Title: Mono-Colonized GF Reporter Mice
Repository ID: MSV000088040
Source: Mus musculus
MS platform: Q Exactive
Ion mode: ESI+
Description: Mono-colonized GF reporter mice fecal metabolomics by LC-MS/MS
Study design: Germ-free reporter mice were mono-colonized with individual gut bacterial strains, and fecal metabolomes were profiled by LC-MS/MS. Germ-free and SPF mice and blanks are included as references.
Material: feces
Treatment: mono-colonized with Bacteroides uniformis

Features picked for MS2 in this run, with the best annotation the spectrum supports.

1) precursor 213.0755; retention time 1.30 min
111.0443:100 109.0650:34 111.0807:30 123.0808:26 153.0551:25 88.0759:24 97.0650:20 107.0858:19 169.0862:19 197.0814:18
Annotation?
Formula only (level 4): ion C10H13O5+; adduct uncertain.
Annotated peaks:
m/z 169.0862 C9H13O3+ (loss of CO2)
m/z 153.0551 C8H9O3+ (loss of C2H4O2)
m/z 111.0807 C7H11O+
m/z 111.0443 C6H7O2+
m/z 109.0650 C7H9O+
m/z 107.0858 C8H11+
m/z 97.0650 C6H9O+

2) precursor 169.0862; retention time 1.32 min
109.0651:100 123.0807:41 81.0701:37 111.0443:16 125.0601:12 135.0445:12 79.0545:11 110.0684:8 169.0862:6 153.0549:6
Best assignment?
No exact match. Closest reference: Vanylglycol, COc1cc(C(O)CO)ccc1O ([M+H-H2O]+ 167.0703), shifted by +2.0157 (+H2). That gives C9H13O3+. The link is tentative. Possibly an in-source product of 1.
Annotated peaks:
m/z 169.0862 precursor
m/z 153.0549 C8H9O3+ (loss of CH4)
m/z 135.0445 C8H7O2+ (loss of CH6O)
m/z 125.0601 C7H9O2+ (loss of C2H4O)
m/z 111.0443 C6H7O2+ (loss of C3H6O)
m/z 109.0651 C7H9O+ (loss of C2H4O2)
m/z 81.0701 C6H9+ (loss of C3H4O3)
m/z 79.0545 C6H7+ (loss of C3H6O3)

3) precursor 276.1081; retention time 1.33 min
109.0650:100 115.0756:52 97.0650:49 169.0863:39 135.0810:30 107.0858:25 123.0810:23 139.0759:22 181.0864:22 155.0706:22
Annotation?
The ion is C11H18NO7+.
Annotated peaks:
m/z 181.0864 C10H13O3+ (loss of CH5NO4)
m/z 169.0863 C9H13O3+
m/z 155.0706 C8H11O3+
m/z 139.0759 C8H11O2+
m/z 135.0810 C9H11O+
m/z 115.0756 C6H11O2+
m/z 109.0650 C7H9O+
m/z 107.0858 C8H11+
m/z 97.0650 C6H9O+

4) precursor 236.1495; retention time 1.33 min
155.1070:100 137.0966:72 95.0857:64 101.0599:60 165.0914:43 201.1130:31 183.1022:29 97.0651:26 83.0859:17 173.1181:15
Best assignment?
Likely formula C10H18O5 ([M+NH4]+, ion C10H22NO5+).
Annotated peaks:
m/z 201.1130 C10H17O4+ (loss of H2O + NH3)
m/z 183.1022 C10H15O3+ (loss of 2 H2O + NH3)
m/z 173.1181 C9H17O3+ (loss of CH5NO2)
m/z 165.0914 C10H13O2+ (loss of H9NO3)
m/z 155.1070 C9H15O2+ (loss of CH7NO3)
m/z 101.0599 C5H9O2+
m/z 97.0651 C6H9O+
m/z 95.0857 C7H11+
m/z 83.0859 C6H11+

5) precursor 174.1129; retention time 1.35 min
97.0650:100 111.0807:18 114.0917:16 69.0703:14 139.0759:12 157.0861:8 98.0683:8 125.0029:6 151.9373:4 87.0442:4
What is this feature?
Likely formula C8H12O3 ([M+NH4]+, ion C8H16NO3+).
Annotated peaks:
m/z 157.0861 C8H13O3+ (loss of NH3)
m/z 139.0759 C8H11O2+ (loss of H2O + NH3)
m/z 111.0807 C7H11O+ (loss of CH5NO2)
m/z 97.0650 C6H9O+ (loss of C2H7NO2)
m/z 69.0703 C5H9+

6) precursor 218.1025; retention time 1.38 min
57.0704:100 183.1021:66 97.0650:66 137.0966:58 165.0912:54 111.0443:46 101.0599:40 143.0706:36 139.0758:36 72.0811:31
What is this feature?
Likely formula C9H15NO5 ([M+H]+, ion C9H16NO5+).
Annotated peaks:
m/z 143.0706 C7H11O3+ (loss of C2H5NO2)
m/z 139.0758 C8H11O2+ (loss of CH5NO3)
m/z 111.0443 C6H7O2+
m/z 101.0599 C5H9O2+
m/z 97.0650 C6H9O+
m/z 72.0811 C4H10N+
m/z 57.0704 C4H9+

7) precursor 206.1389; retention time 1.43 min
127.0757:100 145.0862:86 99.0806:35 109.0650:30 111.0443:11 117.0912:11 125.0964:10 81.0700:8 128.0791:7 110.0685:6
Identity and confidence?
Likely formula C9H16O4 ([M+NH4]+, ion C9H20NO4+).
Annotated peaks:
m/z 145.0862 C7H13O3+ (loss of C2H7NO)
m/z 127.0757 C7H11O2+ (loss of C2H9NO2)
m/z 125.0964 C8H13O+ (loss of CH7NO3)
m/z 117.0912 C6H13O2+ (loss of C3H7NO2)
m/z 111.0443 C6H7O2+ (loss of C3H13NO2)
m/z 109.0650 C7H9O+ (loss of C2H11NO3)
m/z 99.0806 C6H11O+
m/z 81.0700 C6H9+

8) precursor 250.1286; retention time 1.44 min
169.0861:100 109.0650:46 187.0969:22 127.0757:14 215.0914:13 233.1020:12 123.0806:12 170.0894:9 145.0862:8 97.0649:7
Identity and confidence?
Likely formula C10H16O6 ([M+NH4]+, ion C10H20NO6+).
Annotated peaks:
m/z 233.1020 C10H17O6+ (loss of NH3)
m/z 215.0914 C10H15O5+ (loss of H2O + NH3)
m/z 187.0969 C9H15O4+ (loss of CH5NO2)
m/z 169.0861 C9H13O3+ (loss of CH7NO3)
m/z 145.0862 C7H13O3+
m/z 127.0757 C7H11O2+
m/z 109.0650 C7H9O+
m/z 97.0649 C6H9O+
